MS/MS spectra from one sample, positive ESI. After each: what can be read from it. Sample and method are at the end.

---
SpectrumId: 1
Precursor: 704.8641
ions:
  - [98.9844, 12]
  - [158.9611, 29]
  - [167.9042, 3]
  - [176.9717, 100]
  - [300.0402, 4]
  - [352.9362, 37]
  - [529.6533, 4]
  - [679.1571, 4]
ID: Unassigned. RT = 14.7 min Collision energy 40.

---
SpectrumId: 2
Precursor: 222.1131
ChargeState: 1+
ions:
  - [55.0168, 4]
  - [55.0783, 5]
  - [58.0655, 21, "C3H8N+ (loss of C9H8O3)"]
  - [91.0545, 23, "C7H7+ (loss of C5H9NO3)"]
  - [107.0492, 14, "C7H7O+ (loss of C5H9NO2)"]
  - [118.0416, 14, "C8H6O+•"]
  - [119.0495, 28, "C8H7O+ (loss of C4H9NO2)"]
  - [135.0448, 25, "C8H7O2+ (loss of C4H9NO)"]
  - [144.0414, 6]
  - [149.0237, 34, "C8H5O3+ (loss of C4H11N)"]
  - [163.0394, 35, "C9H7O3+ (loss of C3H9N)"]
  - [163.0764, 5, "C10H11O2+ (loss of C2H5NO)"]
  - [178.0247, 6]
  - [178.1232, 24, "C11H16NO+ (loss of CO2)"]
  - [187.0726, 4]
  - [205.0605, 6]
  - [222.1128, 100, "precursor"]
ID: Composition C12H16NO3+; not identified further. Confidence 0.99. RT = 14.7 min Collision energy 40.

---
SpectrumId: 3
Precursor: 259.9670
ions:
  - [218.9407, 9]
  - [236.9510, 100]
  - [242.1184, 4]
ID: Unassigned. RT = 14.9 min Collision energy 40.

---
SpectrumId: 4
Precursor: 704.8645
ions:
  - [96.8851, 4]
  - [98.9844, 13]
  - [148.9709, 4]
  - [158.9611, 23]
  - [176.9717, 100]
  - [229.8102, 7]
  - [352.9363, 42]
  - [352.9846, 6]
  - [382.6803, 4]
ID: Unassigned. RT = 14.9 min Collision energy 40.

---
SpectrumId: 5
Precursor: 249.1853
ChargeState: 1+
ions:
  - [117.0699, 5, "C9H9+ (loss of C7H16O2)"]
  - [118.0777, 15, "C9H10+•"]
  - [133.0648, 18, "C9H9O+ (loss of C7H16O)"]
  - [133.1020, 5, "C10H13+ (loss of C6H12O2)"]
  - [150.0677, 12, "C9H10O2+•"]
  - [161.0966, 100, "C11H13O+ (loss of C5H12O)"]
  - [176.1200, 9]
  - [239.2918, 4]
  - [249.1848, 21, "precursor"]
ID: Composition C16H25O2+; not identified further. Class: Organooxygen compounds. Confidence 0.98. RT = 15.0 min Collision energy 40.

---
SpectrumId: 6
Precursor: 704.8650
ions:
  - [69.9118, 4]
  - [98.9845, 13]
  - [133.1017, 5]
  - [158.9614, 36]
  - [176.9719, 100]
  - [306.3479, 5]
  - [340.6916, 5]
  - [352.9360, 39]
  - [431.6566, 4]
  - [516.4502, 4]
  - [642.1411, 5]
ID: Unknown. RT = 15.1 min Collision energy 40.

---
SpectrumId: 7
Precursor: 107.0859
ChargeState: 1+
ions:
  - [79.0543, 45, "C6H7+ (loss of C2H4)"]
  - [91.0546, 100, "C7H7+ (loss of CH4)"]
  - [105.0702, 35]
  - [107.0860, 78, "precursor"]
ID: Composition C8H11+; not identified further. Confidence 1.00. RT = 15.2 min Collision energy 40.
Chance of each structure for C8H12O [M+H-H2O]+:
- 2,5-dimethylcyclohexa-2,4-dien-1-ol, CC1=CC=C(C)C(O)C1 7%
- 1,5-dimethylcyclohexa-2,4-dien-1-ol, CC1=CC=CC(C)(O)C1 6%
- 1,4-dimethylcyclohexa-2,4-dien-1-ol, CC1=CCC(C)(O)C=C1 5%
- other 82%

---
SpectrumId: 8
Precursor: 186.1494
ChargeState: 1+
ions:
  - [67.0548, 37, "C5H7+ (loss of C5H13NO2)"]
  - [79.9114, 32]
  - [81.0698, 40, "C6H9+ (loss of C4H11NO2)"]
  - [93.0702, 50, "C7H9+ (loss of C3H11NO2)"]
  - [95.0856, 40, "C7H11+ (loss of C3H9NO2)"]
  - [107.0857, 45, "C8H11+ (loss of C2H9NO2)"]
  - [123.1171, 80, "C9H15+ (loss of CH5NO2)"]
  - [124.1122, 100, "C8H14N+ (loss of C2H6O2)"]
  - [170.1175, 84, "C9H16NO2+ (loss of CH4)"]
ID: Composition C10H20NO2+; not identified further. Confidence 1.00. RT = 15.2 min Collision energy 40.

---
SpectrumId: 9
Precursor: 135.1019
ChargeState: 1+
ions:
  - [59.0492, 42, "C3H7O+ (loss of C3H8O2)"]
  - [73.0650, 100, "C4H9O+ (loss of C2H6O2)"]
  - [89.0597, 44, "C4H9O2+ (loss of C2H6O)"]
  - [129.8399, 38]
ID: Ion C6H15O3+, likely [M+H]+ of C6H14O3; structure open. Confidence 0.97. RT = 15.3 min Collision energy 40.
Chance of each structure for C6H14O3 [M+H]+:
- Diglyme, COCCOCCOC 41%
- 2-(2-Ethoxyethoxy)ethanol, CCOCCOCCO 15%
- other 44%

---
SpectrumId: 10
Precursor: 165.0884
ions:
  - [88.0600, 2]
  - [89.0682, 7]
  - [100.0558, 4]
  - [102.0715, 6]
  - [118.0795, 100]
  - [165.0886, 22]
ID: No confident match or formula. RT = 15.3 min Collision energy 40.

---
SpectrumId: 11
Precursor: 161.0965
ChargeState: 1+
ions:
  - [61.0242, 4]
  - [71.0185, 4]
  - [78.9306, 8]
  - [91.0546, 3, "C7H7+ (loss of C4H6O)"]
  - [101.0596, 5]
  - [105.0335, 6, "C7H5O+ (loss of C4H8)"]
  - [105.0699, 15, "C8H9+ (loss of C3H4O)"]
  - [117.0702, 4, "C9H9+ (loss of C2H4O)"]
  - [119.0852, 10, "C9H11+ (loss of C2H2O)"]
  - [119.9570, 12]
  - [133.0651, 50, "C9H9O+ (loss of C2H4)"]
  - [133.1013, 13, "C10H13+ (loss of CO)"]
  - [143.0838, 4]
  - [146.0726, 12, "C10H10O+•"]
  - [161.0961, 100, "precursor"]
ID: Composition C11H13O+; not identified further. Confidence 1.00. RT = 15.4 min Collision energy 40.

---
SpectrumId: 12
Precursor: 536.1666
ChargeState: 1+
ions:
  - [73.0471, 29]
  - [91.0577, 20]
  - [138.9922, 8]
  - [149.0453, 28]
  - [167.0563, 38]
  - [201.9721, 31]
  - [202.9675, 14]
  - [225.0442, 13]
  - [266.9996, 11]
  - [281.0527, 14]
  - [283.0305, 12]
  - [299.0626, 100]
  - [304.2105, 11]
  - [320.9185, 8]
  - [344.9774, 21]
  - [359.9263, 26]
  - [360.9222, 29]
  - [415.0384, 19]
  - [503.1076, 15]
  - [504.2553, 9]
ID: No annotation. RT = 15.5 min Collision energy 40.

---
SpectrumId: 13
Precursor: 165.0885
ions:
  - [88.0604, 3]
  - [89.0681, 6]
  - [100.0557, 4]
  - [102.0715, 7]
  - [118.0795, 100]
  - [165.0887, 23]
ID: Not annotated. RT = 15.5 min Collision energy 40.

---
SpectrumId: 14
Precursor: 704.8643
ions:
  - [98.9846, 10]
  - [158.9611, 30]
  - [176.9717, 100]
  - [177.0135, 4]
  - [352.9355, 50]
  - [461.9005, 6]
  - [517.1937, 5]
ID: Unknown. RT = 15.6 min Collision energy 40.

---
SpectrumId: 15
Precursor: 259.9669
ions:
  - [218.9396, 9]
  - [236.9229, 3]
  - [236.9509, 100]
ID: Unknown. RT = 15.7 min Collision energy 40.

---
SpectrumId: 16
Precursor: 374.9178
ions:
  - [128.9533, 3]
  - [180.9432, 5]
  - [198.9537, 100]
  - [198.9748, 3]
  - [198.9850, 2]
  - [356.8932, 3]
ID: No annotation. RT = 15.8 min Collision energy 40.

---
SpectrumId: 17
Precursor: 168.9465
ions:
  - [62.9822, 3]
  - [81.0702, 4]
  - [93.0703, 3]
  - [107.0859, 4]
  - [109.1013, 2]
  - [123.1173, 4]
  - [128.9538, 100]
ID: No confident match or formula. RT = 15.8 min Collision energy 40.

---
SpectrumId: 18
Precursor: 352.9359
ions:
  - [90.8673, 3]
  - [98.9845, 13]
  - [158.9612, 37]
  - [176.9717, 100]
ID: No confident match or formula. RT = 15.9 min Collision energy 40.

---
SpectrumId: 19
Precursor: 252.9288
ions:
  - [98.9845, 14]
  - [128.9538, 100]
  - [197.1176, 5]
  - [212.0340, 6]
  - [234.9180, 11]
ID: Unassigned. RT = 15.9 min Collision energy 40.

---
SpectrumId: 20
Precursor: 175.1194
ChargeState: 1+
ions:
  - [60.0559, 41]
  - [70.0653, 100, "C4H8N+ (loss of C2H7N3O2)"]
  - [72.0808, 3, "C4H10N+ (loss of C2H5N3O2)"]
  - [91.0544, 3]
  - [98.9843, 19]
  - [112.0868, 4, "C5H10N3+ (loss of CH5NO2)"]
  - [116.0709, 54, "C5H10NO2+ from *CCCC(N)C(=O)O"]
  - [130.0974, 17, "C5H12N3O+ (loss of CH3NO)"]
  - [131.0856, 4]
  - [158.0925, 19, "C6H12N3O2+ (loss of NH3)"]
  - [175.1199, 78, "precursor"]
ID: Neutral formula C6H14N4O2 ([M+H]+); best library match Arginine, SMILES N=C(N)NCCCC(N)C(=O)O. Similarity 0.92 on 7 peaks. RT = 15.9 min Collision energy 40.

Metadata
Acquired on: Thermo Q Exactive HF-X Orbitrap
Run type: pooled QC
Method: positive ion data-dependent MS/MS
Sample: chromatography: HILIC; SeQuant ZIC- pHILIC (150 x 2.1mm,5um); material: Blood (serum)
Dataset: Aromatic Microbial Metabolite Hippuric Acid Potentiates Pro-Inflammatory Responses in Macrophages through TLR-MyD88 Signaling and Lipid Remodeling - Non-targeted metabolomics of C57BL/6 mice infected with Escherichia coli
